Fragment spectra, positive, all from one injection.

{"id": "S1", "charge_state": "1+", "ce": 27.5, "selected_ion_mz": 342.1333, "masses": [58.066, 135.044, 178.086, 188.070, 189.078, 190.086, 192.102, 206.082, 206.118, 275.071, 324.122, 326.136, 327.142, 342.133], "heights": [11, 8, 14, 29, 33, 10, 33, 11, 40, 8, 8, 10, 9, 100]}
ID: Ion formula C19H20NO5+; adduct and structure open.
Assigned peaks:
58.066 C3H8N+
135.044 C8H7O2+
178.086 C10H12NO2+
188.070 C11H10NO2+
189.078 C11H11NO2+•
190.086 C11H12NO2+
192.102 C11H14NO2+
206.082 C11H12NO3+
206.118 C12H16NO2+
275.071 C18H11O3+
342.133 C19H20NO5+ (precursor)

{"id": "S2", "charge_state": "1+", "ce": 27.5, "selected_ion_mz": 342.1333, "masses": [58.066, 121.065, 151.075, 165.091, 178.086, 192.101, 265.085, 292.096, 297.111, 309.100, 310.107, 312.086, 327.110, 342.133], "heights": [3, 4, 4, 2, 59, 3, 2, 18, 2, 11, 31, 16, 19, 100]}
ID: Ion formula C19H20NO5+; adduct and structure open. Likely class: Protoberberine alkaloids and derivatives.
Assigned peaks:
58.066 C3H8N+
121.065 C8H9O+
151.075 C9H11O2+
178.086 C10H12NO2+
192.101 C11H14NO2+
292.096 C18H14NO3+
309.100 C18H15NO4+•
310.107 C18H16NO4+
312.086 C17H14NO5+
327.110 C18H17NO5+•
342.133 C19H20NO5+ (precursor)

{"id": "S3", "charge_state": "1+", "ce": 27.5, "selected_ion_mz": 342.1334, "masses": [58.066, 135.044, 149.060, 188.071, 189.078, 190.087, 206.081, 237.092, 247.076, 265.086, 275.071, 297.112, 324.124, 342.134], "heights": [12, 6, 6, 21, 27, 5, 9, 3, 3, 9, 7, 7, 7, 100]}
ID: Ion C19H20NO5+, likely [M+H]+ of C19H19NO5; structure open.
Chance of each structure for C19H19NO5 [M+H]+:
CN1CCc2cc3c(cc2C(=O)Cc2ccc(O)c(O)c2C1)OCO3: 7%
CN1CCc2cc(O)c(O)cc2C(=O)Cc2ccc3c(c2C1)OCO3: 4%
something else: 89%
Assigned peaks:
58.066 C3H8N+
135.044 C8H7O2+
149.060 C9H9O2+
188.071 C11H10NO2+
189.078 C11H11NO2+•
190.087 C11H12NO2+
206.081 C11H12NO3+
237.092 C16H13O2+
247.076 C17H11O2+
265.086 C17H13O3+
275.071 C18H11O3+
297.112 C18H17O4+
324.124 C19H18NO4+
342.134 C19H20NO5+ (precursor)

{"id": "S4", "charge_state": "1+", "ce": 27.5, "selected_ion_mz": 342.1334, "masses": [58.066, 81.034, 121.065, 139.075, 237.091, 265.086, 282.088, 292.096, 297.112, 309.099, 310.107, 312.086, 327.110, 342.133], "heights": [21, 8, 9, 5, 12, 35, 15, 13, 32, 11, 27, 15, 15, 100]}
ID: Ion formula C19H20NO5+; adduct and structure open.
Assigned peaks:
58.066 C3H8N+
81.034 C5H5O+
121.065 C8H9O+
139.075 C8H11O2+
237.091 C16H13O2+
265.086 C17H13O3+
282.088 C17H14O4+•
292.096 C18H14NO3+
297.112 C18H17O4+
309.099 C18H15NO4+•
310.107 C18H16NO4+
312.086 C17H14NO5+
327.110 C18H17NO5+•
342.133 C19H20NO5+ (precursor)

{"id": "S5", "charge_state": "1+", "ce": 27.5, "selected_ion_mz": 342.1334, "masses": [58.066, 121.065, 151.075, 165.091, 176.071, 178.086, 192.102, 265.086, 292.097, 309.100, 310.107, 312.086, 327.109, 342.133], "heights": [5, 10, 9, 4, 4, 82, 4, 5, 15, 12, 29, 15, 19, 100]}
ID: Ion formula C19H20NO5+; adduct and structure open. Likely class: Protoberberine alkaloids and derivatives.
Assigned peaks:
58.066 C3H8N+
121.065 C8H9O+
151.075 C9H11O2+
165.091 C10H13O2+
176.071 C10H10NO2+
178.086 C10H12NO2+
192.102 C11H14NO2+
265.086 C17H13O3+
292.097 C18H14NO3+
309.100 C18H15NO4+•
310.107 C18H16NO4+
312.086 C17H14NO5+
327.109 C18H17NO5+•
342.133 C19H20NO5+ (precursor)

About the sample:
Study organism: Coptis chinensis
Acquired on: Q Exactive
Dataset: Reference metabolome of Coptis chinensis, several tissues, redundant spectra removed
